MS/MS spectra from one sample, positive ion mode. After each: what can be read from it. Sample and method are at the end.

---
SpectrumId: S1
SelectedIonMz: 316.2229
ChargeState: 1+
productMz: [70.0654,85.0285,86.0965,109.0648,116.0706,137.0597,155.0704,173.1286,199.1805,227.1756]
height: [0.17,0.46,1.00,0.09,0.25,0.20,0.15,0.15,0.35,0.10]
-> Likely formula C15H29N3O4 ([M+H]+, ion C15H30N3O4+). Retention 73 s.
Fragment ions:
- 70.0654 C4H8N+
- 85.0285 C4H5O2+
- 86.0965 C5H12N+
- 109.0648 C7H9O+
- 116.0706 C5H10NO2+
- 137.0597 C8H9O2+ (loss of C7H21N3O2)
- 155.0704 C8H11O3+ (loss of C7H19N3O)
- 173.1286 C8H17N2O2+ (loss of C7H13NO2)
- 199.1805 C11H23N2O+ (loss of C4H7NO3)
- 227.1756 C12H23N2O2+ (loss of C3H7NO2)

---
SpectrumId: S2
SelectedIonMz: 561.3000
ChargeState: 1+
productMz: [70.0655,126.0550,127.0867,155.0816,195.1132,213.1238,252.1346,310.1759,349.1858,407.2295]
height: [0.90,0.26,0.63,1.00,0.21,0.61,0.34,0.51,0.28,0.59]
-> Likely formula C27H40N6O7 ([M+H]+, ion C27H41N6O7+). Class: Polypeptides. Retention 73 s.
Structure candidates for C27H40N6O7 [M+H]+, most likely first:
- NCC(=O)N1CCCC1C(=O)N1CCCC1C(=O)N1CCCC1C(=O)N1CCCC1C(=O)N1CCCC1C(=O)O 47%
- O=C(NCC(=O)N1CCCC1C(=O)N1CCCC1C(=O)N1CCCC1C(=O)N1CCCC1C(=O)O)C1CCCN1 (in silico) 3%
- something else 50%
Fragment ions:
- 70.0655 C4H8N+
- 126.0550 C6H8NO2+
- 127.0867 C6H11N2O+
- 155.0816 C7H11N2O2+
- 195.1132 C10H15N2O2+
- 213.1238 C10H17N2O3+
- 252.1346 C12H18N3O3+
- 310.1759 C15H24N3O4+
- 349.1858 C17H25N4O4+
- 407.2295 C20H31N4O5+ (loss of C7H10N2O2)

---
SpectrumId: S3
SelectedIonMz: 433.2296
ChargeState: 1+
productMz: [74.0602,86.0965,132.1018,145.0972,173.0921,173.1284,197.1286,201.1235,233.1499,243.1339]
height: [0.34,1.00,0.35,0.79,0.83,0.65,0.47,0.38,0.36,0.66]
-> Likely formula C18H32N4O8 ([M+H]+, ion C18H33N4O8+). Retention 74 s.
Fragment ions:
- 74.0602 C3H8NO+
- 86.0965 C5H12N+
- 132.1018 C6H14NO2+
- 145.0972 C6H13N2O2+
- 173.0921 C7H13N2O3+
- 173.1284 C8H17N2O2+
- 197.1286 C10H17N2O2+
- 201.1235 C9H17N2O3+
- 233.1499 C10H21N2O4+
- 243.1339 C11H19N2O4+ (loss of C7H14N2O4)

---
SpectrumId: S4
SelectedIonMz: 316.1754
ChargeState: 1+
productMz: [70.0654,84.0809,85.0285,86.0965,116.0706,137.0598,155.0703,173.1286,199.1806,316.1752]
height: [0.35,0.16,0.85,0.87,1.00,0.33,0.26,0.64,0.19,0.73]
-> Lipid: CAR 8:2;O2 (C15H25NO6, [M+H]+). Retention 75 s.
Fragment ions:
- 70.0654 C4H8N+
- 84.0809 C5H10N+
- 85.0285 C4H5O2+
- 86.0965 C5H12N+
- 116.0706 C5H10NO2+
- 137.0598 C8H9O2+ (loss of C7H17NO4)
- 155.0703 C8H11O3+ (loss of C7H15NO3)
- 316.1752 precursor

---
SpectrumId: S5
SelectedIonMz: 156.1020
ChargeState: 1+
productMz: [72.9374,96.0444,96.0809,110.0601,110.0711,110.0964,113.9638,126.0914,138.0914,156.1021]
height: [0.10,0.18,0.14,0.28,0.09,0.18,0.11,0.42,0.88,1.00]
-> The ion is C8H14NO2+. Retention 76 s.
Fragment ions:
- 96.0444 C5H6NO+ (loss of C3H8O)
- 96.0809 C6H10N+ (loss of C2H4O2)
- 110.0601 C6H8NO+ (loss of C2H6O)
- 110.0964 C7H12N+ (loss of CH2O2)
- 126.0914 C7H12NO+ (loss of CH2O)
- 138.0914 C8H12NO+ (loss of H2O)
- 156.1021 precursor

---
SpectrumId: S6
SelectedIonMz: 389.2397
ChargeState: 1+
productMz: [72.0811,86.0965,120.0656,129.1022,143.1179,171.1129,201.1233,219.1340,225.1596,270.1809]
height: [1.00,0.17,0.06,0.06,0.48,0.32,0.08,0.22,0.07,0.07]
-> Likely formula C17H32N4O6 ([M+H]+, ion C17H33N4O6+). Class: Polypeptides. Retention 77 s.
Structure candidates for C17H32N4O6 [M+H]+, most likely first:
- CCC(C)C(NC(=O)CN)C(=O)NC(C(=O)NC(C(=O)O)C(C)O)C(C)C (in silico) 13%
- something else 87%
Fragment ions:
- 72.0811 C4H10N+
- 86.0965 C5H12N+
- 120.0656 C4H10NO3+
- 129.1022 C6H13N2O+
- 143.1179 C7H15N2O+
- 171.1129 C8H15N2O2+
- 201.1233 C9H17N2O3+ (loss of C8H16N2O3)
- 219.1340 C9H19N2O4+ (loss of C8H14N2O2)
- 225.1596 C12H21N2O2+ (loss of C5H12N2O4)
- 270.1809 C13H24N3O3+ (loss of C4H9NO3)

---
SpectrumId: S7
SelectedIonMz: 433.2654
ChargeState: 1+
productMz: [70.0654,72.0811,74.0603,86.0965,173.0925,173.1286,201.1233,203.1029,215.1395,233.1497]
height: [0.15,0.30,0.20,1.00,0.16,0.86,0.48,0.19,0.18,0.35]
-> Likely formula C19H36N4O7 ([M+H]+, ion C19H37N4O7+). Retention 78 s.
Structure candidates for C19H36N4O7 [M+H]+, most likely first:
- CC(C)CC(NC(=O)C(NC(=O)C(N)C(C)O)C(C)C)C(=O)NC(C(=O)O)C(C)O (in silico) 8%
- CCC(C)C(NC(=O)C(NC(=O)C(N)C(C)O)C(C)C)C(=O)NC(C(=O)O)C(C)O (in silico) 3%
- something else 89%
Fragment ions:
- 70.0654 C4H8N+
- 72.0811 C4H10N+
- 74.0603 C3H8NO+
- 86.0965 C5H12N+
- 173.0925 C7H13N2O3+
- 173.1286 C8H17N2O2+
- 201.1233 C9H17N2O3+
- 203.1029 C8H15N2O4+
- 215.1395 C10H19N2O3+
- 233.1497 C10H21N2O4+

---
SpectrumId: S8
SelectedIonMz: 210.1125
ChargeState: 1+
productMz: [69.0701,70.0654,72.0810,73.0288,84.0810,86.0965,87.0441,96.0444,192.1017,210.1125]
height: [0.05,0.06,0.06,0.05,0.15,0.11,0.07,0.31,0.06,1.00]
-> Best ion formula, uncertain: C11H16NO3+. Retention 78 s.
Fragment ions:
- 69.0701 C5H9+ (loss of C6H7NO3)
- 70.0654 C4H8N+ (loss of C7H8O3)
- 72.0810 C4H10N+ (loss of C7H6O3)
- 73.0288 C3H5O2+ (loss of C8H11NO)
- 84.0810 C5H10N+ (loss of C6H6O3)
- 86.0965 C5H12N+ (loss of C6H4O3)
- 87.0441 C4H7O2+ (loss of C7H9NO)
- 96.0444 C5H6NO+ (loss of C6H10O2)
- 192.1017 C11H14NO2+ (loss of H2O)
- 210.1125 precursor

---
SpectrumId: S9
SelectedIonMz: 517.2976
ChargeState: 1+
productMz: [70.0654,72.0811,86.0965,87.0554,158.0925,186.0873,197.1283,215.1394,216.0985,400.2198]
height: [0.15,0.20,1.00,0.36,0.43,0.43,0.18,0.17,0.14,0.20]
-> Likely formula C22H40N6O8 ([M+H]+, ion C22H41N6O8+). Class: Carboxylic acids and derivatives. Retention 79 s.
Structure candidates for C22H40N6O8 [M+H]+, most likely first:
- CC(C)CC(N)C(=O)NC(C(=O)NC(CC(N)=O)C(=O)NC(C)C(=O)NC(C(=O)O)C(C)C)C(C)O (in silico) 10%
- something else 90%
Fragment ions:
- 70.0654 C4H8N+
- 72.0811 C4H10N+
- 86.0965 C5H12N+
- 87.0554 C3H7N2O+
- 158.0925 C6H12N3O2+
- 186.0873 C7H12N3O3+
- 197.1283 C10H17N2O2+
- 215.1394 C10H19N2O3+
- 216.0985 C8H14N3O4+
- 400.2198 C17H30N5O6+ (loss of C5H11NO2)

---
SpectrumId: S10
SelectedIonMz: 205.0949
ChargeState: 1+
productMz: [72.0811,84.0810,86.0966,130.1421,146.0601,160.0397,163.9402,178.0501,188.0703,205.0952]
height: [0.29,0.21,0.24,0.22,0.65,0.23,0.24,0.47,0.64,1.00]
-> The ion is C9H14N2NaO2+. This ion alone may not settle the call. Retention 80 s.
Fragment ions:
- 72.0811 C4H10N+ (loss of C5H4NNaO2)
- 84.0810 C5H10N+ (loss of C4H4NNaO2)
- 86.0966 C5H12N+ (loss of C4H2NNaO2)
- 146.0601 C9H8NO+ (loss of H6NNaO)
- 205.0952 precursor

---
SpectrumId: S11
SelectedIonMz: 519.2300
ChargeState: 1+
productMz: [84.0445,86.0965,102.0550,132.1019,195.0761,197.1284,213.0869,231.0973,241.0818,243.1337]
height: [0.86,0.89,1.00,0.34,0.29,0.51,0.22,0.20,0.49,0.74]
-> Likely formula C21H34N4O11 ([M+H]+, ion C21H35N4O11+). Retention 80 s.
Structure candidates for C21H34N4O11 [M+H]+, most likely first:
- CC(C)CC(NC(=O)C(CCC(=O)O)NC(=O)C(CCC(=O)O)NC(=O)C(N)CCC(=O)O)C(=O)O (in silico) 9%
- CCC(C)C(NC(=O)C(CCC(=O)O)NC(=O)C(CCC(=O)O)NC(=O)C(N)CCC(=O)O)C(=O)O (in silico) 6%
- something else 85%
Fragment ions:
- 84.0445 C4H6NO+
- 86.0965 C5H12N+
- 102.0550 C4H8NO2+
- 132.1019 C6H14NO2+
- 195.0761 C9H11N2O3+
- 197.1284 C10H17N2O2+
- 213.0869 C9H13N2O4+
- 231.0973 C9H15N2O5+
- 241.0818 C10H13N2O5+
- 243.1337 C11H19N2O4+

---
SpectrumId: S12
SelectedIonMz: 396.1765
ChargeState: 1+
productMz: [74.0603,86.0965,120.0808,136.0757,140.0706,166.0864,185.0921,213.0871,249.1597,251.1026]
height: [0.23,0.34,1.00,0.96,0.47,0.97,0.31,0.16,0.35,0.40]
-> Likely formula C18H25N3O7 ([M+H]+, ion C18H26N3O7+). Retention 81 s.
Structure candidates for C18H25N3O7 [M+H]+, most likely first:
- Asp-Tyr-Val, CC(C)C(NC(=O)C(Cc1ccc(O)cc1)NC(=O)C(N)CC(=O)O)C(=O)O 13%
- something else 87%
Fragment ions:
- 74.0603 C3H8NO+
- 86.0965 C5H12N+
- 120.0808 C8H10N+
- 136.0757 C8H10NO+
- 140.0706 C7H10NO2+
- 166.0864 C9H12NO2+
- 185.0921 C8H13N2O3+
- 213.0871 C9H13N2O4+ (loss of C9H13NO3)
- 249.1597 C14H21N2O2+ (loss of C4H5NO5)
- 251.1026 C12H15N2O4+ (loss of C6H11NO3)

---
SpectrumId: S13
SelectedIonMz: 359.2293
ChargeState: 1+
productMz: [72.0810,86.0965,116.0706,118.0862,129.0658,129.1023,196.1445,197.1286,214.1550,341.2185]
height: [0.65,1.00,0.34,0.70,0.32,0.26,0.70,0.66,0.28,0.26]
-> Likely formula C16H30N4O5 ([M+H]+, ion C16H31N4O5+). Retention 82 s.
Structure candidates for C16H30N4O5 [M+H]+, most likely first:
- Gln-Leu-Val, CC(C)CC(NC(=O)C(N)CCC(N)=O)C(=O)NC(C(=O)O)C(C)C 12%
- Gln-Ile-Val, CCC(C)C(NC(=O)C(N)CCC(N)=O)C(=O)NC(C(=O)O)C(C)C 8%
- something else 80%
Fragment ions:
- 72.0810 C4H10N+
- 86.0965 C5H12N+
- 116.0706 C5H10NO2+
- 118.0862 C5H12NO2+
- 129.0658 C5H9N2O2+
- 129.1023 C6H13N2O+
- 196.1445 C10H18N3O+ (loss of C6H13NO4)
- 197.1286 C10H17N2O2+ (loss of C6H14N2O3)
- 214.1550 C10H20N3O2+ (loss of C6H11NO3)
- 341.2185 C16H29N4O4+ (loss of H2O)

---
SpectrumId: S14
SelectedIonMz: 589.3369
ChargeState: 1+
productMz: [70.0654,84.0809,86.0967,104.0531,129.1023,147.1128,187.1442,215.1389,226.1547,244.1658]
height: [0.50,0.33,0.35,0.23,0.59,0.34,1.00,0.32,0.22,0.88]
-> Likely formula C26H48N6O7S ([M+H]+, ion C26H49N6O7S+). Retention 82 s.
Fragment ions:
- 70.0654 C4H8N+
- 84.0809 C5H10N+
- 86.0967 C5H12N+
- 104.0531 C4H10NS+
- 129.1023 C6H13N2O+
- 147.1128 C6H15N2O2+
- 187.1442 C9H19N2O2+
- 215.1389 C10H19N2O3+
- 226.1547 C11H20N3O2+
- 244.1658 C11H22N3O3+

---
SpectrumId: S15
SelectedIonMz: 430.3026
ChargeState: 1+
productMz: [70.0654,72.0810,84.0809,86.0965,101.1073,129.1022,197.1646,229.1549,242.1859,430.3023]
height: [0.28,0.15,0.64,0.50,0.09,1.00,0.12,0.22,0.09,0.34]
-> Likely formula C20H39N5O5 ([M+H]+, ion C20H40N5O5+). Retention 84 s.
Fragment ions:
- 70.0654 C4H8N+
- 72.0810 C4H10N+
- 84.0809 C5H10N+
- 86.0965 C5H12N+
- 101.1073 C5H13N2+
- 129.1022 C6H13N2O+
- 197.1646 C11H21N2O+
- 229.1549 C11H21N2O3+
- 242.1859 C12H24N3O2+ (loss of C8H16N2O3)
- 430.3023 precursor

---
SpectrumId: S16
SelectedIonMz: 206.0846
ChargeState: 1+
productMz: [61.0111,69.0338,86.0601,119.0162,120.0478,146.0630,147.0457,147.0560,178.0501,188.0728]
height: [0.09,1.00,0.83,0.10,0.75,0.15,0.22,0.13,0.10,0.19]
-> Likely formula C8H15NO3S ([M+H]+, ion C8H16NO3S+). Retention 85 s.
Fragment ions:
- 61.0111 C2H5S+ (loss of C6H11NO3)
- 69.0338 C4H5O+ (loss of C4H11NO2S)
- 86.0601 C4H8NO+ (loss of C4H8O2S)
- 119.0162 C4H7O2S+ (loss of C4H9NO)
- 120.0478 C4H10NOS+ (loss of C4H6O2)
- 146.0630 C6H12NOS+ (loss of C2H4O2)

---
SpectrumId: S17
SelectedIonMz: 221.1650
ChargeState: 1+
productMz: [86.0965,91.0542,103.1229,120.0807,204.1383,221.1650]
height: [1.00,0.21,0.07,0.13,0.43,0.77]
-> Likely formula C13H20N2O ([M+H]+, ion C13H21N2O+). Class: Benzene and substituted derivatives. Retention 87 s.
Structure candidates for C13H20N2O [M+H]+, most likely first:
- N-(5-aminopentyl)-2-phenylacetamide, NCCCCCNC(=O)Cc1ccccc1 (in silico) 23%
- something else 77%
Fragment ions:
- 86.0965 C5H12N+ (loss of C8H9NO)
- 91.0542 C7H7+ (loss of C6H14N2O)
- 103.1229 C5H15N2+ (loss of C8H6O)
- 120.0807 C8H10N+ (loss of C5H11NO)
- 204.1383 C13H18NO+ (loss of NH3)
- 221.1650 precursor

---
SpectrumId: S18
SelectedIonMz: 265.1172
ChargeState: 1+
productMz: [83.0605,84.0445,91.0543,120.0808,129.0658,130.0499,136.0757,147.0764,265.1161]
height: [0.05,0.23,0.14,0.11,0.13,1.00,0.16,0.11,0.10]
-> Phenylacetylglutamine, C13H16N2O4, [M+H]+, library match (level 2). SMILES N=C(O)CCC(N=C(O)Cc1ccccc1)C(=O)O. Retention 87 s.
Fragment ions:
- 83.0605 C4H7N2+ (loss of C9H10O4)
- 84.0445 C4H6NO+ (loss of C9H11NO3)
- 91.0543 C7H7+ benzyl/tropylium
- 129.0658 C5H9N2O2+ (loss of C8H8O2)
- 130.0499 C5H8NO3+ (loss of C8H9NO)
- 136.0757 C8H10NO+ (loss of C5H7NO3)
- 147.0764 C5H11N2O3+ (loss of C8H6O)
- 265.1161 precursor

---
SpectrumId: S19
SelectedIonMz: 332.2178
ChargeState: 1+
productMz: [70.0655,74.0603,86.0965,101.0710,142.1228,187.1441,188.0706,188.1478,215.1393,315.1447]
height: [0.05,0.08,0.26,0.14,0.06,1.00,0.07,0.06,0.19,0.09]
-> Likely formula C15H29N3O5 ([M+H]+, ion C15H30N3O5+). Class: Carboxylic acids and derivatives. Retention 88 s.
Structure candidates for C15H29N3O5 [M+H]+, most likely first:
- Thr-Leu-Val, CC(C)CC(NC(=O)C(N)C(C)O)C(=O)NC(C(=O)O)C(C)C 16%
- Thr-Ile-Val, CCC(C)C(NC(=O)C(N)C(C)O)C(=O)NC(C(=O)O)C(C)C 11%
- something else 73%
Fragment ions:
- 70.0655 C4H8N+
- 74.0603 C3H8NO+
- 86.0965 C5H12N+
- 101.0710 C4H9N2O+
- 142.1228 C8H16NO+ (loss of C7H14N2O4)
- 187.1441 C9H19N2O2+ (loss of C6H11NO3)
- 215.1393 C10H19N2O3+ (loss of C5H11NO2)

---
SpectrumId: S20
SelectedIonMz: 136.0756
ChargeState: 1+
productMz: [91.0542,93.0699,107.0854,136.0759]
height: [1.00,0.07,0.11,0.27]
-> The ion is C8H10NO+. Retention 88 s.
Fragment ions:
- 91.0542 C7H7+ (loss of CH3NO)
- 93.0699 C7H9+ (loss of HNCO)
- 136.0759 precursor

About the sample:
Sample origin: Homo sapiens
MS platform: Q Exactive
Preparation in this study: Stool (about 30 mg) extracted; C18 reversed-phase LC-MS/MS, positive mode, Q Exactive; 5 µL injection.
Sample: method: C18 reversed-phase, positive mode, Q Exactive; clinical group: inflammatory bowel disease; material: feces
Dataset: SEED - Hyperbaric
